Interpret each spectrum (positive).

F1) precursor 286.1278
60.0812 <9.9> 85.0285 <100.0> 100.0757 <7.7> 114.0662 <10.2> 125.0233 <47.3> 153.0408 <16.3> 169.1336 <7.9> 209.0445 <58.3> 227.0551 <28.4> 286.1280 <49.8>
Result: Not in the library, but it fragments like CAR 6:1;O2 offset by -4.0313 = -H4. Likely C13H19NO6, observed as [M+H]+. Treat the relationship as a lead only. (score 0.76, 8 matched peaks). Eluted at 0.4 min.
Peak assignments: 60.0812: C3H10N+ | 85.0285: C4H5O2+ | 125.0233: C6H5O3+ | 209.0445: C10H9O5+ loss of C3H11NO | 227.0551: C10H11O6+ loss of C3H9N | 286.1280: C13H20NO6+ (precursor)

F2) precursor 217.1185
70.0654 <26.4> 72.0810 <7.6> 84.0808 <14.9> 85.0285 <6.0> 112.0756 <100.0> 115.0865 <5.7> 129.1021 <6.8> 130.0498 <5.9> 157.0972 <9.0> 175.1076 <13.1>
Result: Putatively 2,5-Bis(acetylamino)pentanoic acid (C9H16N2O4, [M+H]+): CC(=O)NCCCC(NC(C)=O)C(=O)O Isomers are not excluded. Belongs to Organic acids and derivatives > Carboxylic acids and derivatives. Eluted at 0.4 min.
Peak assignments: 70.0654: C4H8N+ | 72.0810: C4H10N+ | 84.0808: C5H10N+ | 85.0285: C4H5O2+ | 112.0756: C6H10NO+ | 115.0865: C5H11N2O+ | 129.1021: C6H13N2O+ loss of C3H4O3 | 157.0972: C7H13N2O2+ loss of C2H4O2 | 175.1076: C7H15N2O3+ loss of C2H2O

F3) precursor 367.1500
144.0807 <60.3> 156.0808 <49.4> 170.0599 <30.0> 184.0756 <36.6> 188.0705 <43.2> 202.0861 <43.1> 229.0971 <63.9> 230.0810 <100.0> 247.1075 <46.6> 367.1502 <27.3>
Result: C17H23N2O7+ fits the precursor and fragments; [M+H]+ of C17H22N2O7. Structure not assigned. Eluted at 0.4 min.
Peak assignments: 144.0807: C10H10N+ | 156.0808: C11H10N+ | 170.0599: C11H8NO+ | 184.0756: C12H10NO+ | 188.0705: C11H10NO2+ | 202.0861: C12H12NO2+ | 229.0971: C13H13N2O2+ | 230.0810: C13H12NO3+ | 247.1075: C13H15N2O3+ | 367.1502: C17H23N2O7+ (precursor)

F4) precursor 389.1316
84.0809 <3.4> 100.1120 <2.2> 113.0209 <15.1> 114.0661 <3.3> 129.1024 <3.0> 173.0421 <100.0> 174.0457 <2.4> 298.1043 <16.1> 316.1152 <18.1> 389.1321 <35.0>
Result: Likely formula C17H22N2O7 ([M+Na]+, ion C17H22N2NaO7+). (p = 0.95). Eluted at 0.5 min.
Candidates for C17H22N2O7 [M+Na]+, with the chance of each: 49% O=C(O)C1Cc2c([nH]c3ccccc23)C(C(O)C(O)C(O)C(O)CO)N1 | 15% Tryptophan 2-C-mannoside, NC(Cc1c(C2OC(CO)C(O)C(O)C2O)[nH]c2ccccc12)C(=O)O | 4% CCC(O)C(O)(O)C(O)(O)C1NC(C(=O)O)Cc2c1[nH]c1ccccc21 | 32% something else
Peak assignments: 113.0209: C3H6NaO3+ | 173.0421: C5H10NaO5+ | 298.1043: C15H17NNaO4+ loss of C2H5NO3 | 316.1152: C15H19NNaO5+ loss of C2H3NO2 | 389.1321: C17H22N2NaO7+ (precursor)

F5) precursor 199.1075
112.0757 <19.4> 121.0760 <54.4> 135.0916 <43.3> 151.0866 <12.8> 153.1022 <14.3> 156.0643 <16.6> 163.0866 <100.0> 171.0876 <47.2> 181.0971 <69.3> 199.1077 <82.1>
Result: Likely formula C9H14N2O3 ([M+H]+, ion C9H15N2O3+). (p = 0.97). Eluted at 0.5 min.
Candidates for C9H14N2O3 [M+H]+, with the chance of each: 26% 2-Methyl-3-(2',3',4'-trihydroxybutyl)pyrazine, Cc1nccnc1CC(O)C(O)CO | 13% 4-(6-methylpyrazin-2-yl)butane-1,2,3-triol, Cc1cncc(CC(O)C(O)CO)n1 | 61% something else
Peak assignments: 112.0757: C6H10NO+ loss of C3H5NO2 | 121.0760: C7H9N2+ loss of C2H6O3 | 135.0916: C8H11N2+ loss of CH2O2 + H2O | 151.0866: C8H11N2O+ loss of CH4O2 | 153.1022: C8H13N2O+ loss of CH2O2 | 163.0866: C9H11N2O+ loss of 2 H2O | 181.0971: C9H13N2O2+ loss of H2O | 199.1077: C9H15N2O3+ (precursor)

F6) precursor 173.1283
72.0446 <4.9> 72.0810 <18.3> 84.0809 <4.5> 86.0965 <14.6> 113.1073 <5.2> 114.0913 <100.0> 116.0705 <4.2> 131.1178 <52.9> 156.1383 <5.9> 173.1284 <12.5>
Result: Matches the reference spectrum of N-(4-acetamidobutyl)acetamide. Formula C8H16N2O2, ion [M+H]+, structure C(CCCNC(C)=O)NC(C)=O. Belongs to Organic acids and derivatives > Carboxylic acids and derivatives. Eluted at 0.5 min.
Peak assignments: 72.0446: C3H6NO+ | 72.0810: C4H10N+ | 84.0809: C5H10N+ loss of C3H7NO2 | 86.0965: C5H12N+ loss of C3H5NO2 | 113.1073: C6H13N2+ loss of C2H4O2 | 114.0913: C6H12NO+ from *CCCCNC(C)=O | 116.0705: C5H10NO2+ loss of C3H7N | 131.1178: C6H15N2O+ loss of C2H2O | 173.1284: C8H17N2O2+ (precursor)

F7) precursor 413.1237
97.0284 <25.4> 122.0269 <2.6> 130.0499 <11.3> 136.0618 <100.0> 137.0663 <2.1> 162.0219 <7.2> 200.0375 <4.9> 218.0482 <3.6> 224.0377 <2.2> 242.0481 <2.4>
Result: Likely formula C15H20N6O6S ([M+H]+, ion C15H21N6O6S+). (p = 0.99). Eluted at 0.5 min.
Candidates for C15H20N6O6S [M+H]+, with the chance of each: 22% CC(=O)NC(CSCC1OC(n2cnc3c(N)ncnc32)C(O)C1O)C(=O)O (in silico) | 78% something else
Peak assignments: 97.0284: C5H5O2+ | 130.0499: C5H8NO3+ | 136.0618: C5H6N5+ | 162.0219: C5H8NO3S+ | 200.0375: C8H10NO3S+

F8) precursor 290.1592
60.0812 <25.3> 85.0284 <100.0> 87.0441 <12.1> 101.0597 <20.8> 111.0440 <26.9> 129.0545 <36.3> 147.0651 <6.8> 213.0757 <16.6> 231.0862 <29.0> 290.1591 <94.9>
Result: Lipid CAR 6:1;O2 (C13H23NO6, [M+H]+), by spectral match. Only the carbons, unsaturation and extra oxygens of the chain are known. Compound class: acylcarnitine. Eluted at 0.5 min.
Peak assignments: 60.0812: C3H10N+ | 85.0284: C4H5O2+ | 101.0597: C5H9O2+ | 111.0440: C6H7O2+ | 129.0545: C6H9O3+ | 213.0757: C10H13O5+ loss of C3H11NO | 231.0862: C10H15O6+ loss of C3H9N | 290.1591: C13H24NO6+ (precursor)

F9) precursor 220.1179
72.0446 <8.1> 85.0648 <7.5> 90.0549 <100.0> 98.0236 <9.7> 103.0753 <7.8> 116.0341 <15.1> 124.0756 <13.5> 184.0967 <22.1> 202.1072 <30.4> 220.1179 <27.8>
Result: pantothenic acid, C9H17NO5, [M+H]+, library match (level 2). SMILES CC(C)(CO)C(O)C(=O)NCCC(=O)O. Class: Organic oxygen compounds > Organooxygen compounds. Eluted at 0.5 min.
Peak assignments: 72.0446: C3H6NO+ | 85.0648: C5H9O+ | 90.0549: C3H8NO2+ | 98.0236: C4H4NO2+ | 103.0753: C5H11O2+ from *C(O)C(C)(C)CO | 116.0341: C4H6NO3+ from *C(=O)NCCC(=O)O | 124.0756: C7H10NO+ loss of C2H8O4 | 184.0967: C9H14NO3+ loss of 2 H2O | 202.1072: C9H16NO4+ loss of H2O | 220.1179: C9H18NO5+ (precursor)

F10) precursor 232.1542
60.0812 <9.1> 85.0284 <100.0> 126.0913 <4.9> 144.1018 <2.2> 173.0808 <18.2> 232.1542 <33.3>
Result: CAR 4:0, C11H21NO4, [M+H]+; acylcarnitine by its class-specific fragments. Eluted at 0.5 min.
Peak assignments: 60.0812: C3H10N+ | 85.0284: C4H5O2+ | 126.0913: C7H12NO+ | 173.0808: C8H13O4+ loss of C3H9N | 232.1542: C11H22NO4+ (precursor)

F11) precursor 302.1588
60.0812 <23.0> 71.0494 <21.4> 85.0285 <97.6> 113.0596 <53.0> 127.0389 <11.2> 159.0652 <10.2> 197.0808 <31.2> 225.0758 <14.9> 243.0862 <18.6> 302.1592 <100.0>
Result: Level 3: CAR 7:2;O2 | C14H23NO6 | [M+H]+. The places of the oxygens and of any double bond are not determined. Eluted at 0.5 min.
Peak assignments: 60.0812: C3H10N+ | 71.0494: C4H7O+ | 85.0285: C4H5O2+ | 113.0596: C6H9O2+ | 127.0389: C6H7O3+ | 159.0652: C7H11O4+ | 197.0808: C10H13O4+ | 225.0758: C11H13O5+ loss of C3H11NO | 243.0862: C11H15O6+ loss of C3H9N | 302.1592: C14H24NO6+ (precursor)

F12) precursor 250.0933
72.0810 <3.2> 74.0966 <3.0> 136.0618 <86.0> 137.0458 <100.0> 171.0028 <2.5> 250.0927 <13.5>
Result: Likely formula C10H11N5O3 ([M+H]+, ion C10H12N5O3+). (p = 0.87). Eluted at 0.5 min.
Candidates for C10H11N5O3 [M+H]+, with the chance of each: 11% Nc1ncnc2c1ncn2C1OC(CO)C2OC21 | 7% Nc1ncnc2c1ncn2C1C=C(O)C(CO)O1 (in silico) | 6% Nc1ncnc2c1ncn2C1OC(CO)=CC1O | 3% 2-(6-aminopurin-9-yl)-5-methylideneoxolane-3,4-diol, C=C1OC(n2cnc3c(N)ncnc32)C(O)C1O | 73% something else
Peak assignments: 136.0618: C5H6N5+ | 137.0458: C5H5N4O+ | 250.0927: C10H12N5O3+ (precursor)

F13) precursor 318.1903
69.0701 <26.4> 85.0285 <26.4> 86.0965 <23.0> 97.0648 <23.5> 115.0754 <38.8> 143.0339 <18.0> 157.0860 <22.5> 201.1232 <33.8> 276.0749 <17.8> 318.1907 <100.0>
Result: acylcarnitine; CAR 8:1;O2; C15H27NO6; [M+H]+. The places of the oxygens and of any double bond are not determined. Eluted at 0.5 min.
Peak assignments: 69.0701: C5H9+ | 85.0285: C4H5O2+ | 86.0965: C5H12N+ | 97.0648: C6H9O+ | 115.0754: C6H11O2+ | 143.0339: C6H7O4+ | 157.0860: C8H13O3+ | 318.1907: C15H28NO6+ (precursor)

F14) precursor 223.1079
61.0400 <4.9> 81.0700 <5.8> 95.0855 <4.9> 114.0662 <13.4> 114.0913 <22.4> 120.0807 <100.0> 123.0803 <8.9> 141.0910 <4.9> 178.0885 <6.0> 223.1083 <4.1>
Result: Likely formula C11H14N2O3 ([M+H]+, ion C11H15N2O3+). (p = 0.91). Eluted at 0.6 min.
Peak assignments: 81.0700: C6H9+ | 95.0855: C7H11+ | 114.0913: C6H12NO+ | 120.0807: C8H10N+ | 123.0803: C8H11O+ | 141.0910: C8H13O2+ loss of C3H2N2O | 223.1083: C11H15N2O3+ (precursor)

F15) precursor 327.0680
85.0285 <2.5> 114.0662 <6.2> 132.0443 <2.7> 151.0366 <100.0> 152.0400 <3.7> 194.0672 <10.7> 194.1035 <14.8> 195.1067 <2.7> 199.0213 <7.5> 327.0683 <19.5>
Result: Likely formula C12H16O9 ([M+Na]+, ion C12H16NaO9+). Likely class: Organooxygen compounds. (p = 0.96). Eluted at 0.6 min.
Candidates for C12H16O9 [M+Na]+, with the chance of each: 11% CC1=C(OC2OC(C(=O)O)C(O)C(O)C2O)C(=O)C(C)O1 (in silico) | 89% something else
Peak assignments: 151.0366: C6H8NaO3+ | 199.0213: C6H8NaO6+ | 327.0683: C12H16NaO9+ (precursor)

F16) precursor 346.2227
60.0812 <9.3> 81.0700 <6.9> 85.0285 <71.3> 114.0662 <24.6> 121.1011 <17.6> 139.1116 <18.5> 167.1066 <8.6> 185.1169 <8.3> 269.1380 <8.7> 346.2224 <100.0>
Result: [M+H]+ of CAR 10:1;O2, C17H31NO6 (rule-based lipid annotation). The places of the oxygens and of any double bond are not determined. Eluted at 0.6 min.
Peak assignments: 60.0812: C3H10N+ | 81.0700: C6H9+ | 85.0285: C4H5O2+ | 121.1011: C9H13+ | 139.1116: C9H15O+ | 167.1066: C10H15O2+ | 185.1169: C10H17O3+ | 269.1380: C14H21O5+ loss of C3H11NO | 346.2224: C17H32NO6+ (precursor)

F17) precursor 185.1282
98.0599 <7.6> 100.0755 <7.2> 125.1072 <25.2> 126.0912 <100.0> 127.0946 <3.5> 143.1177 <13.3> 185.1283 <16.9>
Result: Ion formula C9H17N2O2+; adduct and structure open. Likely class: Pyrrolidines. (p = 1.00). Eluted at 0.6 min.
Peak assignments: 98.0599: C5H8NO+ loss of C4H9NO | 100.0755: C5H10NO+ loss of C4H7NO | 125.1072: C7H13N2+ loss of C2H4O2 | 126.0912: C7H12NO+ loss of C2H5NO | 143.1177: C7H15N2O+ loss of C2H2O | 185.1283: C9H17N2O2+ (precursor)

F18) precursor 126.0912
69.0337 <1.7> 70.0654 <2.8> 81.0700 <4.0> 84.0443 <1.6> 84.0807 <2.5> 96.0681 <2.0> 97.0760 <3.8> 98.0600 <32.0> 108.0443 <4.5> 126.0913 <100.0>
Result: Ion formula C7H12NO+; adduct and structure open. Possibly formed in the source. (p = 0.99). Eluted at 0.6 min.
Peak assignments: 69.0337: C4H5O+ loss of C3H7N | 70.0654: C4H8N+ loss of C3H4O | 81.0700: C6H9+ loss of CH3NO | 84.0443: C4H6NO+ loss of C3H6 | 84.0807: C5H10N+ loss of C2H2O | 98.0600: C5H8NO+ loss of C2H4 | 126.0913: C7H12NO+ (precursor)

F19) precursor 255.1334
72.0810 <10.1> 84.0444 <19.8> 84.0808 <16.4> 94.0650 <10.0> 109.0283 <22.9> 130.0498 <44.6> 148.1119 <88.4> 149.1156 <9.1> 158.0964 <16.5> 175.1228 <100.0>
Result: Likely formula C12H18N2O4 ([M+H]+, ion C12H19N2O4+). Likely class: Carboxylic acids and derivatives. (p = 0.96). Eluted at 0.6 min.
Candidates for C12H18N2O4 [M+H]+, with the chance of each: 21% pyrraline, NC(CCCCn1c(C=O)ccc1CO)C(=O)O | 3% CCC=CC=CC(=O)NC(CCC(N)=O)C(=O)O (in silico) | 76% something else
Peak assignments: 72.0810: C4H10N+ | 84.0444: C4H6NO+ | 84.0808: C5H10N+ | 94.0650: C6H8N+ | 109.0283: C6H5O2+ | 130.0498: C5H8NO3+ | 148.1119: C10H14N+ | 158.0964: C11H12N+ loss of CH7NO4 | 175.1228: C11H15N2+ loss of CH4O4

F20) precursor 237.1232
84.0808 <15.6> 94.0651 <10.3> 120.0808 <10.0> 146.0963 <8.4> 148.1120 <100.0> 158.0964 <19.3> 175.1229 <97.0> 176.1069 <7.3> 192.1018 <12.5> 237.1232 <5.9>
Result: Ion formula C12H17N2O3+; adduct and structure open. (p = 1.00). Eluted at 0.6 min.
Candidates for C12H18N2O4 [M+H-H2O]+, with the chance of each: 25% pyrraline, NC(CCCCn1c(C=O)ccc1CO)C(=O)O | 75% something else
Peak assignments: 84.0808: C5H10N+ | 94.0651: C6H8N+ | 120.0808: C8H10N+ | 146.0963: C10H12N+ loss of C2H5NO3 | 148.1120: C10H14N+ loss of C2H3NO3 | 158.0964: C11H12N+ loss of CH5NO3 | 175.1229: C11H15N2+ loss of CH2O3 | 176.1069: C11H14NO+ loss of CH3NO2 | 192.1018: C11H14NO2+ loss of CH3NO | 237.1232: C12H17N2O3+ (precursor)

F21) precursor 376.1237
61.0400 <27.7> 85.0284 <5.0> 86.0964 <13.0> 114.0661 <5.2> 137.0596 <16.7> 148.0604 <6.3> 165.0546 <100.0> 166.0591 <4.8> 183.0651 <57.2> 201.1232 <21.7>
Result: Likely formula C15H18O10 ([M+NH4]+, ion C15H22NO10+). Likely class: Organooxygen compounds. (p = 0.98). Eluted at 0.6 min.
Peak assignments: 85.0284: C4H5O2+ | 137.0596: C8H9O2+ | 165.0546: C9H9O3+ | 183.0651: C9H11O4+

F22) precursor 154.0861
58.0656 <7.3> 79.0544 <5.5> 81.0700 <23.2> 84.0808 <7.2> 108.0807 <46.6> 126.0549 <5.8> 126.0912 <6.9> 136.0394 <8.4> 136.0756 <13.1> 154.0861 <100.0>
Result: Ion formula C8H12NO2+; adduct and structure open. (p = 0.92). Eluted at 0.6 min.
Peak assignments: 58.0656: C3H8N+ loss of C5H4O2 | 79.0544: C6H7+ loss of C2H5NO2 | 81.0700: C6H9+ loss of C2H3NO2 | 84.0808: C5H10N+ loss of C3H2O2 | 108.0807: C7H10N+ loss of CH2O2 | 126.0549: C6H8NO2+ loss of C2H4 | 126.0912: C7H12NO+ loss of CO | 136.0756: C8H10NO+ loss of H2O | 154.0861: C8H12NO2+ (precursor)

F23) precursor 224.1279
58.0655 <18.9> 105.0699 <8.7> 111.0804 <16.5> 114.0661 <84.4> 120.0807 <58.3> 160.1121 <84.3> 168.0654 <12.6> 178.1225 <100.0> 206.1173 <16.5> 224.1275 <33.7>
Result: Ion formula C12H18NO3+; adduct and structure open. Likely class: Carboxylic acids and derivatives. (p = 1.00). Eluted at 0.6 min.
Peak assignments: 58.0655: C3H8N+ | 105.0699: C8H9+ | 111.0804: C7H11O+ | 120.0807: C8H10N+ | 160.1121: C11H14N+ loss of CH2O2 + H2O | 168.0654: C8H10NO3+ loss of C4H8 | 178.1225: C11H16NO+ loss of CH2O2 | 206.1173: C12H16NO2+ loss of H2O | 224.1275: C12H18NO3+ (precursor)

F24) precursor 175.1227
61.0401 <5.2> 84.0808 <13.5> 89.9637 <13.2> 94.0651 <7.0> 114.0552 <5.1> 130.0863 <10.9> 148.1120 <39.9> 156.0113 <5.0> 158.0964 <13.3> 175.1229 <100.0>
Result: Ion formula C11H15N2+; adduct and structure open. Possibly formed in the source. (p = 1.00). Eluted at 0.6 min.
Peak assignments: 84.0808: C5H10N+ loss of C6H5N | 94.0651: C6H8N+ loss of C5H7N | 148.1120: C10H14N+ loss of HCN | 158.0964: C11H12N+ loss of NH3 | 175.1229: C11H15N2+ (precursor)

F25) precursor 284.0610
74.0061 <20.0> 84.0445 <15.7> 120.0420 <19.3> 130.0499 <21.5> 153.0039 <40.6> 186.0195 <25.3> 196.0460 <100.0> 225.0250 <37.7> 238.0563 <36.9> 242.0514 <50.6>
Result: Likely formula C9H17NO5S2 ([M+H]+, ion C9H18NO5S2+). Likely class: Carboxylic acids and derivatives. (p = 0.98). Eluted at 0.7 min.
Candidates for C9H17NO5S2 [M+H]+, with the chance of each: 13% CC(=O)NC(CSCCCS(C)(=O)=O)C(=O)O (in silico) | 6% 2-acetamido-3-(2-ethylsulfonylethylsulfanyl)propanoic acid, CCS(=O)(=O)CCSCC(NC(C)=O)C(=O)O | 81% something else
Peak assignments: 74.0061: C2H4NS+ | 84.0445: C4H6NO+ | 130.0499: C5H8NO3+ | 153.0039: C4H9O2S2+ | 196.0460: C6H14NO2S2+ loss of C3H4O3 | 225.0250: C7H13O4S2+ loss of C2H5NO | 238.0563: C8H16NO3S2+ loss of CH2O2 | 242.0514: C7H16NO4S2+ loss of C2H2O

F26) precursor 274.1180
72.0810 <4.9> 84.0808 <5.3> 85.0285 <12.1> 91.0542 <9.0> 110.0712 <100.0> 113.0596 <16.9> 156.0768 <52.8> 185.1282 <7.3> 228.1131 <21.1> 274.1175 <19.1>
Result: [M+H]+ of C14H15N3O3; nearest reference O=C(Cc1ccccc1)NC(Cc1cnc[nH]1)C(=O)O, or a close isomer. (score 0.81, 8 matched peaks). Eluted at 0.7 min.
Peak assignments: 91.0542: C7H7+ | 110.0712: C5H8N3+ | 156.0768: C6H10N3O2+ | 228.1131: C13H14N3O+ loss of CH2O2 | 274.1175: C14H16N3O3+ (precursor)

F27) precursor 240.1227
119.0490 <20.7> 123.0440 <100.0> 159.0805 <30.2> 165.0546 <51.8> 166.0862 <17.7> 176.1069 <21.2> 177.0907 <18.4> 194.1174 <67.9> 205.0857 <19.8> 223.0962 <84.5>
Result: Ion formula C12H18NO4+; adduct and structure open. Likely class: Carboxylic acids and derivatives. (p = 1.00). Eluted at 0.7 min.
Peak assignments: 119.0490: C8H7O+ | 123.0440: C7H7O2+ | 159.0805: C11H11O+ loss of CH7NO3 | 165.0546: C9H9O3+ loss of C3H9NO | 166.0862: C9H12NO2+ loss of C3H6O2 | 176.1069: C11H14NO+ loss of CH2O2 + H2O | 177.0907: C11H13O2+ loss of CH5NO2 | 194.1174: C11H16NO2+ loss of CH2O2 | 205.0857: C12H13O3+ loss of H2O + NH3 | 223.0962: C12H15O4+ loss of NH3

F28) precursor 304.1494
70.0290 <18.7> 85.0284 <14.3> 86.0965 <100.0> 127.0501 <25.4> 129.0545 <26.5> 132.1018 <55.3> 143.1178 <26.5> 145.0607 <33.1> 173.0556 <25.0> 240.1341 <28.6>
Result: Likely formula C12H21N3O6 ([M+H]+, ion C12H22N3O6+). Likely class: Polypeptides. (p = 0.97). Eluted at 0.7 min.
Candidates for C12H21N3O6 [M+H]+, with the chance of each: 16% Asp-Gly-Leu, CC(C)CC(NC(=O)CNC(=O)C(N)CC(=O)O)C(=O)O | 9% Asp-Gly-Ile, CCC(C)C(NC(=O)CNC(=O)C(N)CC(=O)O)C(=O)O | 75% something else
Peak assignments: 70.0290: C3H4NO+ | 85.0284: C4H5O2+ | 86.0965: C5H12N+ | 127.0501: C5H7N2O2+ | 129.0545: C6H9O3+ | 132.1018: C6H14NO2+ | 143.1178: C7H15N2O+ | 145.0607: C5H9N2O3+ | 173.0556: C6H9N2O4+ | 240.1341: C11H18N3O3+ loss of CH2O2 + H2O

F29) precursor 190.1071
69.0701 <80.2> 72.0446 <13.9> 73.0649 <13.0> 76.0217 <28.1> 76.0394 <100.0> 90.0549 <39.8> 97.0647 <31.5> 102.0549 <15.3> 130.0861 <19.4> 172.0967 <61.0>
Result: Ion formula C8H16NO4+; adduct and structure open. (p = 1.00). Eluted at 0.7 min.
Peak assignments: 69.0701: C5H9+ | 72.0446: C3H6NO+ | 73.0649: C4H9O+ | 76.0394: C2H6NO2+ | 90.0549: C3H8NO2+ | 97.0647: C6H9O+ loss of C2H7NO3 | 102.0549: C4H8NO2+ loss of C4H8O2 | 130.0861: C6H12NO2+ loss of C2H4O2 | 172.0967: C8H14NO3+ loss of H2O

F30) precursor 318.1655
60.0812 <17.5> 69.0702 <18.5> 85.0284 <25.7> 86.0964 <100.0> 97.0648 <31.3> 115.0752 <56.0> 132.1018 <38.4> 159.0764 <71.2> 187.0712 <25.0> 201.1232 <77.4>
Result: Likely formula C13H23N3O6 ([M+H]+, ion C13H24N3O6+). (p = 0.95). Eluted at 0.7 min.
Peak assignments: 60.0812: C3H10N+ | 69.0702: C5H9+ | 85.0284: C4H5O2+ | 86.0964: C5H12N+ | 97.0648: C6H9O+ | 115.0752: C6H11O2+ | 132.1018: C6H14NO2+ | 159.0764: C6H11N2O3+ | 187.0712: C7H11N2O4+ | 201.1232: C9H17N2O3+

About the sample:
Organism or sample type: Homo sapiens
Instrument: Q Exactive
Preparation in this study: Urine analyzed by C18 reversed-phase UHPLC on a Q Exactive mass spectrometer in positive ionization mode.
Method: C18 RP-UHPLC positive mode, Q Exactive
Material: urine
Clinical group: healthy
Dataset: SEED Grants - - Urine
Accession: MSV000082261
